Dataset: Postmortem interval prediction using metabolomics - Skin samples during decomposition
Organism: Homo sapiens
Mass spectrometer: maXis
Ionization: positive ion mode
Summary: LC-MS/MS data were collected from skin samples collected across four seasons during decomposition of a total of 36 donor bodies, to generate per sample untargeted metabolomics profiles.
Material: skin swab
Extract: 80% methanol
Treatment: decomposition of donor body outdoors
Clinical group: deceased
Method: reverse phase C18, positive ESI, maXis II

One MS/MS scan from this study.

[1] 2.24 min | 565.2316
m_z 251.1249 | intensity 100 / m_z 365.1344 | intensity 34 / m_z 337.1042 | intensity 16
m_z 252.1288 | intensity 14 / m_z 563.1382 | intensity 8 / m_z 366.1360 | intensity 7
m_z 338.1074 | intensity 6 / m_z 253.1295 | intensity 6 / m_z 401.1639 | intensity 5
m_z 85.0293 | intensity 5 | ann C4H5O2+ / m_z 403.0884 | intensity 5 / m_z 251.0752 | intensity 5
m_z 400.0974 | intensity 5 | ann C24H15FNO4+ (C8H17F2N lost) / m_z 433.0568 | intensity 5 / m_z 480.4657 | intensity 4
m_z 252.1046 | intensity 4 / m_z 185.0101 | intensity 4
Call: Best formula C32H31F3N2O4 as [M+H]+; not identified further.
